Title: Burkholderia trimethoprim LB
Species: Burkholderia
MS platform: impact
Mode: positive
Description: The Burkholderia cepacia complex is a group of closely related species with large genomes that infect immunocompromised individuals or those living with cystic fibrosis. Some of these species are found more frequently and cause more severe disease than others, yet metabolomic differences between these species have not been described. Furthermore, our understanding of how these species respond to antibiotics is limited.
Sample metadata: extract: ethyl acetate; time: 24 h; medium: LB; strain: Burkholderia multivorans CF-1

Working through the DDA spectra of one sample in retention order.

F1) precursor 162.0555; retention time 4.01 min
Short	92.0486 [C6H6N+] / 117.0529 / 145.0488
Medium	89.0386 [C7H5+] / 116.0496 [C8H6N+] / 120.0448 [C7H6NO+] / 144.0445 [C9H6NO+]
Tall	162.0548 [precursor]
Result: Ion C9H8NO2+, likely [M+H]+ of C9H7NO2; structure open. Likely class: Quinolines and derivatives. Estimated probability 1.00.

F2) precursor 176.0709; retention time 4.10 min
Short	77.0386 / 83.0128 / 91.0538 / 104.0566 / 130.0290 / 131.0482
Medium	103.0540 [C8H7+] / 118.0658 [C8H8N+] / 120.0446 [C7H6NO+] / 131.0689 / 140.0484 / 158.0598 [C10H8NO+]
Tall	130.0651 [C9H8N+] / 176.0707 [precursor]
Result: Ion C10H10NO2+, likely [M+H]+ of C10H9NO2; structure open. Likely class: Quinolines and derivatives. Estimated probability 0.99.
Chance of each structure for C10H9NO2 [M+H]+: 4-hydroxy-3-methyl-1H-quinolin-2-one, Cc1c(O)c2ccccc2[nH]c1=O, p=35%; 7-hydroxy-8-methyl-1H-quinolin-2-one, Cc1c(O)ccc2ccc(=O)[nH]c12, p=3%; something else, p=62%

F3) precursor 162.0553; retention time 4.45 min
Short	77.0381 / 90.0420 / 92.0496 [C6H6N+] / 94.0651 / 117.0530 / 120.0444 [C7H6NO+] / 145.0478
Medium	89.0384 [C7H5+] / 116.0496 [C8H6N+] / 144.0445 [C9H6NO+]
Tall	162.0549 [precursor]
Result: Ion C9H8NO2+, likely [M+H]+ of C9H7NO2; structure open. Likely class: Quinolines and derivatives. Estimated probability 1.00.

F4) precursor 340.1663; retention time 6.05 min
Short	109.0749 / 137.0710 / 190.0975 [C10H12N3O+] / 205.1212
Medium	107.0493 [C7H7O+] / 136.0627 / 168.0535 / 206.1292 [C11H16N3O+] / 218.0922 [C11H12N3O2+] / 219.1003 [C11H13N3O2+•] / 233.1162 [C12H15N3O2+•] / 235.1267
Tall	234.1235 [C12H16N3O2+] / 340.1656 [precursor]
Result: Ion C19H22N3O3+, likely [M+H]+ of C19H21N3O3; structure open. Estimated probability 0.82.

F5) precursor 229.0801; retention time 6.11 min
Short	122.0835 / 170.0829 / 173.0302 / 213.0483
Medium	181.0763 [C12H9N2+] / 182.0833 [C12H10N2+•] / 215.0577
Tall	214.0557 [C12H10N2S+•] / 229.0793 [precursor]
Result: Ion C13H13N2S+, likely [M+H]+ of C13H12N2S; structure open. Estimated probability 0.99.
Chance of each structure for C13H12N2S [M+H]+: 1-methyl-4-methylthio-beta-carboline, CSc1cnc(C)c2[nH]c3ccccc3c12, p=41%; CSc1ccc2c(c1)[nH]c1c(C)nccc12 (in silico), p=3%; CSc1cc2c([nH]c3ccccc32)c(C)n1 (in silico), p=3%; something else, p=53%

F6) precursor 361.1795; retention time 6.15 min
Short	114.0373 / 142.0862 [C7H12NO2+] / 261.1267 [C11H21N2O3S+]
Medium	112.0759 [C6H10NO+] / 132.0486 [C5H10NOS+] / 149.0741 [C5H13N2OS+] / 155.0895 / 232.1194 / 344.1718
Tall	83.0491 [C5H7O+] / 154.0863 [C8H12NO2+] / 231.1159 [C10H19N2O2S+] / 343.1692 [C16H27N2O4S+]
Result: Ion C16H29N2O5S+, likely [M+H]+ of C16H28N2O5S; structure open. Likely class: Fatty Acyls. Estimated probability 0.96.
Chance of each structure for C16H28N2O5S [M+H]+: CC(C)=CC(=O)SCCNC(=O)CCNC(=O)C(O)C(C)(C)CO, p=30%; CCC=CC(=O)N(CCC(=O)NCCS)C(=O)C(O)C(C)(C)CO, p=4%; CCC=CC(=O)SCCNC(=O)CCNC(=O)C(O)C(C)(C)CO (in silico), p=3%; something else, p=63%

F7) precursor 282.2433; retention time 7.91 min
Short	124.0764 [C7H10NO+]
Medium	167.0615 / 246.2220 [C17H28N+] / 264.2319 [C17H30NO+]
Tall	282.2436 [precursor]
Result: The ion is C17H32NO2+. Estimated probability 0.99.

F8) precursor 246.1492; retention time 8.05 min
Short	70.0651 [C4H8N+]
Medium	120.0811 [C8H10N+] / 130.0654 [C9H8N+] / 144.0815 [C10H10N+] / 172.0747 / 174.0859 / 176.0704 [C10H10NO2+] / 186.0903 / 200.1081 [C13H14NO+]
Tall	173.0832 [C11H11NO+•] / 246.1485 [precursor]
Result: Ion C15H20NO2+, likely [M+H]+ of C15H19NO2; structure open. Likely class: Quinolines and derivatives. Estimated probability 0.98.

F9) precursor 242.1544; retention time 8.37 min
Short	130.0651 [C9H8N+] / 158.0606 [C10H8NO+] / 186.0910 [C12H12NO+] / 199.0982 / 200.1065
Medium	160.0723 / 172.0756 [C11H10NO+] / 173.0831 [C11H11NO+•] / 184.0758 [C12H10NO+] / 185.0822 / 198.0918 [C13H12NO+]
Tall	159.0679 [C10H9NO+•] / 242.1539 [precursor]
Result: The ion is C16H20NO+. Likely class: Quinolines and derivatives. Estimated probability 1.00.

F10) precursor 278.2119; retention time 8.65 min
Short	106.0658 [C7H8N+] / 136.0759 [C8H10NO+] / 150.0898 / 153.0793 / 175.0976 / 176.1068 [C11H14NO+] / 193.1088
Medium	134.0598 [C8H8NO+] / 135.0676 [C8H9NO+•] / 149.0829 [C9H11NO+•] / 162.0917 [C10H12NO+] / 163.0997 [C10H13NO+•] / 166.0869 [C9H12NO2+] / 167.0949 [C9H13NO2+•] / 174.0905 / 192.1022 [C11H14NO2+] / 260.2021
Tall	148.0755 [C9H10NO+] / 278.2114 [precursor]
Result: The ion is C17H28NO2+. Estimated probability 1.00.

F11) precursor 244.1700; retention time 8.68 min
Short	120.0799 [C8H10N+]
Medium	160.0726 / 172.0757 [C11H10NO+ (*CCc1cc(=O)c2ccccc2[nH]1)] / 173.0821
Tall	159.0682 [C10H9NO+•] / 244.1701 [precursor]
Result: Best structure, with high confidence: HHQ, CCCCCCCc1cc(=O)c2ccccc2[nH]1 (C16H21NO, [M+H]+). Likely class: Quinolines and derivatives. Estimated probability 0.99.
Chance of each structure for C16H21NO [M+H]+: HHQ, CCCCCCCc1cc(=O)c2ccccc2[nH]1, p=99%; something else, p=1%

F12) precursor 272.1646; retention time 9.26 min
Short	118.0654 [C8H8N+] / 130.0656 [C9H8N+] / 132.0447 [C8H6NO+] / 145.0853 / 158.0603 [C10H8NO+] / 160.0757 [C10H10NO+] / 174.0903 / 176.0706 [C10H10NO2+ (*c1c(C)c(O)c2ccccc2[n+]1[O-])] / 186.0914 [C12H12NO+] / 189.0783 / 197.0839 [C13H11NO+•] / 199.0961 / 202.0870 [C12H12NO2+] / 213.1114 / 226.1230 [C15H16NO+]
Medium	144.0810 [C10H10N+] / 172.0759 [C11H10NO+] / 173.0833 [C11H11NO+•] / 184.0759 [C12H10NO+] / 198.0914 [C13H12NO+] / 212.1072 [C14H14NO+]
Tall	272.1649 [precursor]
Result: Neutral formula C17H21NO2 ([M+H]+); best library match HMHQ-N-oxide:db, SMILES CCCCC=CCc1c(C)c(O)c2ccccc2[n+]1[O-].

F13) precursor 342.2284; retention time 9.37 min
Medium	108.0809 [C7H10N+] / 122.0599 [C7H8NO+] / 124.0760 [C7H10NO+] / 134.0607 [C8H8NO+] / 148.0752 [C9H10NO+] / 163.0989 [C10H13NO+•] / 164.1053 / 180.1018 [C10H14NO2+] / 192.1756 [C13H22N+] / 195.1236 [C8H19O5+] / 212.1270 / 218.1542 / 220.1699 [C14H22NO+] / 222.1849 [C14H24NO+] / 236.1646 [C14H22NO2+] / 240.1229 [C12H18NO4+] / 250.1805 [C15H24NO2+] / 252.1954 [C15H26NO2+] / 268.1925
Tall	138.0918 [C8H12NO+] / 166.0866 [C9H12NO2+] / 342.2274 [precursor]
Result: Tentative composition C18H32NO5+. Estimated probability 0.53.

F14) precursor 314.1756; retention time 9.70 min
Short	120.0442 [C7H6NO+] / 130.0654 [C9H8N+] / 146.0594 [C9H8NO+] / 156.0807 [C11H10N+] / 174.0907 [C11H12NO+] / 213.0734 / 240.1006
Medium	173.0834 [C11H11NO+•] / 185.0811 / 186.0915 [C12H12NO+] / 203.0898 / 214.0859 [C13H12NO2+]
Tall	184.0756 [C12H10NO+] / 202.0865 [C12H12NO2+] / 212.0702 [C13H10NO2+] / 314.1748 [precursor]
Result: Precursor ion composition C19H24NO3+; no structure assigned.

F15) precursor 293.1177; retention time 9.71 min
Medium	105.0340 [C7H5O+] / 131.0491 [C9H7O+] / 155.0487 [C11H7O+] / 183.0448 [C12H7O2+] / 191.0852 [C15H11+] / 204.0905 / 205.0995 / 216.0922 / 231.0800 [C17H11O+] / 232.0857 / 233.0960 [C17H13O+] / 243.0800 [C18H11O+] / 244.0843 / 247.0753 [C17H11O2+] / 262.0945 / 275.0700 / 279.0969 / 293.1164 [precursor]
Tall	215.0852 [C17H11+] / 261.0915 [C18H13O2+] / 278.0944 [C18H14O3+•]
Result: The ion is C19H17O3+. Likely class: Benzene and substituted derivatives. Estimated probability 1.00.

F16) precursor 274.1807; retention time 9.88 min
Short	130.0653 [C9H8N+] / 144.0810 [C10H10N+] / 145.0868 / 158.0602 [C10H8NO+] / 187.0978 / 189.0792 / 201.1105 / 214.1236 / 228.1386
Medium	172.0759 [C11H10NO+] / 174.0871 / 176.0709 [C10H10NO2+] / 186.0918 [C12H12NO+] / 200.1073 [C13H14NO+]
Tall	173.0838 [C11H11NO+•] / 274.1805 [precursor]
Result: Ion C17H24NO2+, likely [M+H]+ of C17H23NO2; structure open. Likely class: Quinolines and derivatives. Estimated probability 0.99.
Chance of each structure for C17H23NO2 [M+H]+: CCCCCCCc1c(C)c(O)c2ccccc2[n+]1[O-] (in silico), p=13%; 3-heptyl-1-hydroxy-2-methylquinolin-4-one, CCCCCCCc1c(C)n(O)c2ccccc2c1=O, p=7%; 2-n-octyl-4-hydroxyquinoline N-oxide, CCCCCCCCc1cc(O)c2ccccc2[n+]1[O-], p=6%; something else, p=74%

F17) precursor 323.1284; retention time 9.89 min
Short	195.0703 / 213.0824 / 219.0810 / 257.0604 / 258.0660 / 306.1896 / 310.1075
Medium	194.0638 / 231.0820 / 247.0760 [C17H11O2+] / 259.0754 [C18H11O2+] / 276.0744 / 293.0807 [C18H13O4+] / 309.1084
Tall	275.0710 [C18H11O3+] / 308.1046 [C19H16O4+•]
Result: Ion C20H19O4+, likely [M+H]+ of C20H18O4; structure open. Likely class: Benzene and substituted derivatives. Estimated probability 0.99.
Chance of each structure for C20H18O4 [M+H]+: 4''-Deoxyterphenyllin, COc1cc(-c2ccccc2)c(OC)c(O)c1-c1ccc(O)cc1, p=9%; 2,5-dimethoxy-3,6-diphenylbenzene-1,4-diol, COc1c(O)c(-c2ccccc2)c(OC)c(O)c1-c1ccccc1, p=9%; 4,6-dimethoxy-2,5-diphenylbenzene-1,3-diol, COc1c(O)c(-c2ccccc2)c(O)c(OC)c1-c1ccccc1, p=7%; 3-(4-hydroxyphenyl)-2,5-dimethoxy-6-phenylphenol, COc1cc(-c2ccc(O)cc2)c(OC)c(O)c1-c1ccccc1, p=6%; something else, p=69%

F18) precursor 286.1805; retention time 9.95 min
Short	130.0649 [C9H8N+] / 132.0446 [C8H6NO+] / 144.0444 [C9H6NO+] / 146.0602 [C9H8NO+] / 173.0809 / 174.0552 [C10H8NO2+ (*c1c(C)c(O)c2ccccc2[n+]1[O-])] / 176.0692 / 183.0683 [C12H9NO+•] / 185.0820 / 188.0709 [C11H10NO2+ (*Cc1c(C)c(O)c2ccccc2[n+]1[O-])] / 199.0964 / 212.1070 [C14H14NO+] / 240.1389 [C16H18NO+]
Medium	158.0600 [C10H8NO+] / 159.0675 [C10H9NO+•] / 160.0742 / 162.0554 [C9H8NO2+] / 172.0759 [C11H10NO+] / 175.0627 [C10H9NO2+•] / 184.0759 [C12H10NO+] / 198.0916 [C13H12NO+]
Tall	286.1803 [precursor]
Result: C18H23NO2, [M+H]+, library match (level 2). SMILES CCCCCC=CCc1c(C)c(O)c2ccccc2[n+]1[O-]

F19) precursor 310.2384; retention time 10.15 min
Short	93.0696 [C7H9+] / 110.0604 [C6H8NO+] / 122.0601 [C7H8NO+] / 136.0772 / 137.0836 / 150.0916 [C9H12NO+] / 222.1858 [C14H24NO+] / 234.1866 / 278.2131
Medium	108.0818 [C7H10N+] / 120.0809 [C8H10N+] / 124.0760 [C7H10NO+] / 138.0918 [C8H12NO+] / 151.0993 / 204.1748 [C14H22N+] / 237.2047 / 260.2010 [C17H26NO+] / 293.2296 / 308.1629
Tall	236.2013 [C15H26NO+] / 292.2274 [C18H30NO2+] / 310.2375 [precursor]
Result: The ion is C18H32NO3+. Estimated probability 0.99.

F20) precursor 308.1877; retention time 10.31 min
Short	139.0582
Medium	121.0483 / 153.1270 [C10H17O+] / 183.0719 / 196.0797 / 197.0847
Tall	120.0444 [C7H6NO+] / 138.0550 [C7H8NO2+]
Result: Ion C17H26NO4+, likely [M+H]+ of C17H25NO4; structure open. Likely class: Benzene and substituted derivatives. Estimated probability 0.95.
Chance of each structure for C17H25NO4 [M+H]+: O=C(CCCCCCCCCO)Nc1ccccc1C(=O)O (in silico), p=15%; something else, p=85%

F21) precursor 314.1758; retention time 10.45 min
Medium	173.0839 [C11H11NO+•] / 184.0759 [C12H10NO+] / 185.0829 [C12H11NO+•] / 203.0896 / 240.1018 [C15H14NO2+]
Tall	202.0865 [C12H12NO2+] / 212.0708 [C13H10NO2+] / 314.1751 [precursor]
Result: Formula only (level 4): ion C19H24NO3+; adduct uncertain.

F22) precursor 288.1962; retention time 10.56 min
Short	130.0654 [C9H8N+] / 144.0443 [C9H6NO+] / 158.0598 [C10H8NO+] / 163.0578 / 173.0824 / 175.0623 / 187.0939 / 200.1073 [C13H14NO+] / 214.1230 [C14H16NO+] / 228.1368 / 270.1850 [C18H24NO+] / 286.1808
Medium	160.0714 / 162.0549 [C9H8NO2+] / 172.0759 [C11H10NO+] / 186.0911 [C12H12NO+]
Tall	159.0678 [C10H9NO+•] / 288.1959 [precursor]
Result: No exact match. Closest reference: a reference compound, CCCCCCCCCc1c(C)c(O)c2ccccc2[n+]1[O-] ([M+H]+ 302.2115), shifted by -14.0157 (-CH2). Likely C18H25NO2, observed as [M+H]+. Most simply one CH2 fewer (demethylated form or lower homolog), position undetermined.

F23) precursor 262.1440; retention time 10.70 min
Short	81.0698 / 97.1015 / 126.1003
Medium	92.0496 [C6H6N+] / 121.0471
Tall	120.0444 [C7H6NO+] / 125.0960 [C8H13O+]
Result: The ion is C15H20NO3+. Likely class: Benzene and substituted derivatives. Estimated probability 1.00.

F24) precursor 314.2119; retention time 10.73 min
Short	158.0604 [C10H8NO+] / 210.0896 / 211.0986
Medium	183.0675 / 185.0797 / 196.0764 / 197.0833 / 198.0921 [C13H12NO+] / 283.1888
Tall	184.0754 [C12H10NO+] / 282.1855 [C19H24NO+]
Result: Formula C20H27NO2 ([M+H]+), rings plus double bonds: 8. No structure assigned.

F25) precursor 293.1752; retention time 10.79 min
Short	81.0697 / 93.0697 / 95.0857 [C7H11+] / 97.0283 / 107.0853 / 121.0644 / 149.0595 / 154.0217 / 183.0644
Medium	71.0127 [C3H3O2+] / 83.0126 [C4H3O2+] / 97.0646 [C6H9O+] / 125.0598 [C7H9O2+] / 126.0265 / 151.1475 [C11H19+] / 153.0183 [C7H5O4+] / 195.0656 [C10H11O4+] / 275.1643 [C17H23O3+]
Tall	125.0232 [C6H5O3+] / 293.1744 [precursor]
Result: The ion is C17H25O4+. Estimated probability 0.99.
